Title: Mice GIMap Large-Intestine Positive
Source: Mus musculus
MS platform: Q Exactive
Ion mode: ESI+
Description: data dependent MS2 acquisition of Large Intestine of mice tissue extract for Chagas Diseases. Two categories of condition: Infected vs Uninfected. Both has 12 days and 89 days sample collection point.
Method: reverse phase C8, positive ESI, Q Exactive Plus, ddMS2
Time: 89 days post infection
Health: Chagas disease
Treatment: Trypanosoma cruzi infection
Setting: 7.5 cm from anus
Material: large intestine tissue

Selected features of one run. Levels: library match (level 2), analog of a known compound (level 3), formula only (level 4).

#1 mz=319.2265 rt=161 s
301.2159 : 100 "C20H29O2+ (H2O lost)"; 319.2238 : 62 "C20H31O3+ precursor"; 131.0856 : 38 "C10H11+"; 227.1066 : 34; 105.0699 : 34 "C8H9+"; 91.0542 : 32 "C7H7+"; 283.2059 : 31 "C20H27O+ (2 H2O lost)"; 67.0544 : 30 "C5H7+"
81.0699 : 30 "C6H9+"; 79.0543 : 29 "C6H7+"
Which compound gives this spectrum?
PGB1, C20H32O4, [M+H-H2O]+, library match (level 2). SMILES CCCCCC(O)C=CC1=C(CCCCCCC(=O)O)C(=O)CC1. (Fatty Acyls)

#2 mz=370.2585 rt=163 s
299.2006 : 100 "C20H27O2+ (H9NO3 lost)"; 233.1537 : 94; 317.2112 : 84 "C20H29O3+ (2 H2O + NH3 lost)"; 131.0856 : 74 "C10H11+"; 105.0699 : 69 "C8H9+"; 117.0698 : 67 "C9H9+"; 67.0544 : 65 "C5H7+"; 91.0542 : 61 "C7H7+"
173.1323 : 55 "C13H17+"; 81.0699 : 50 "C6H9+"
Identity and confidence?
Composition C20H36NO5+; not identified further. Likely class: Fatty Acyls.

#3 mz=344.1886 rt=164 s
344.1889 : 100 "C17H30NO4S+ precursor"; 239.1464 : 65 "C14H23OS+"; 222.1853 : 55 "C14H24NO+"; 223.1692 : 27 "C14H23O2+"; 81.0699 : 24 "C6H9+"; 95.0855 : 19 "C7H11+"; 240.1958 : 17 "C14H26NO2+"; 88.0393 : 17 "C3H6NO2+"
71.0856 : 16 "C5H11+"; 79.0543 : 16 "C6H7+"
What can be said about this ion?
Tentative composition C17H30NO4S+.

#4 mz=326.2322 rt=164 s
86.0964 : 100 "C5H12N+"; 132.1019 : 68 "C6H14NO2+"; 222.1853 : 59 "C14H24NO+"; 93.0699 : 31 "C7H9+"; 81.0699 : 27 "C6H9+"; 308.2223 : 25 "C18H30NO3+ (H2O lost)"; 79.0543 : 25 "C6H7+"; 91.0543 : 22 "C7H7+"
95.0856 : 22 "C7H11+"; 72.0808 : 21 "C4H10N+"
Annotation?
Composition C18H32NO4+; not identified further. Likely class: Carboxylic acids and derivatives.
Candidates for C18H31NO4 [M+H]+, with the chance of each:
  N-<9,10-dihydrojasmonoyl>-(S)-isoleucine, CCCCCC1C(=O)CCC1CC(=O)NC(C(=O)O)C(C)CC: 0.21
  other: 0.79

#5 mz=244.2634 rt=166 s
244.2636 : 100 "C15H34NO+ precursor"; 57.0702 : 19 "C4H9+"; 62.0603 : 18 "C2H8NO+"; 71.0856 : 9 "C5H11+"; 85.1012 : 5 "C6H13+"; 226.1801 : 2; 81.0699 : 1 "C6H9+"; 226.2527 : 1 "C15H32N+ (H2O lost)"
55.0546 : 1 "C4H7+"; 121.1010 : 1
Identity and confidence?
C15H34NO+; most likely C15H33NO as [M+H]+. No structure assigned.
Candidates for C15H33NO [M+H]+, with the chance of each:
  2-(tridecan-2-ylamino)ethanol, CCCCCCCCCCCC(C)NCCO: 0.15
  other: 0.85

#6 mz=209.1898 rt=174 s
209.1900 : 100 "C14H25O+ precursor"; 153.1274 : 47 "C10H17O+ (C4H8 lost)"; 95.0855 : 34 "C7H11+"; 125.0961 : 31 "C8H13O+ (C6H12 lost)"; 135.1168 : 27 "C10H15+ (C4H10O lost)"; 107.0855 : 23 "C8H11+"; 57.0702 : 20 "C4H9+"; 83.0855 : 19 "C6H11+"
109.1012 : 16 "C8H13+"; 85.1012 : 13 "C6H13+"
What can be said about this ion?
Composition C14H25O+; not identified further.
Candidates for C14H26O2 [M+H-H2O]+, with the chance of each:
  2,4,7,9-Tetramethyl-5-decyne-4,7-diol, CC(C)CC(C)(O)C#CC(C)(O)CC(C)C: 0.30
  other: 0.70

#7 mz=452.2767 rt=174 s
311.2581 : 100 "C19H35O3+"; 62.0603 : 23 "C2H8NO+"; 69.0700 : 15 "C5H9+"; 104.1070 : 14 "C5H14NO+"; 86.0964 : 14 "C5H12N+"; 81.0700 : 11 "C6H9+"; 55.0546 : 10 "C4H7+"; 83.0855 : 10 "C6H11+"
280.2636 : 9 "C18H34NO+"; 95.0856 : 9 "C7H11+"
Identity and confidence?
Composition C21H43NO7P+; not identified further. Likely class: Glycerophospholipids.

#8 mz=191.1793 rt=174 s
135.1168 : 100 "C10H15+ (C4H8 lost)"; 191.1794 : 36 "C14H23+ precursor"; 121.1011 : 34 "C9H13+ (C5H10 lost)"; 107.0855 : 34 "C8H11+ (C6H12 lost)"; 83.0855 : 21 "C6H11+"; 119.0855 : 17 "C9H11+ (C5H12 lost)"; 93.0700 : 16 "C7H9+ (C7H14 lost)"; 149.1324 : 13 "C11H17+ (C3H6 lost)"
69.0700 : 10 "C5H9+"; 105.0699 : 10 "C8H9+ (C6H14 lost)"
Best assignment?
Composition C14H23+; not identified further.
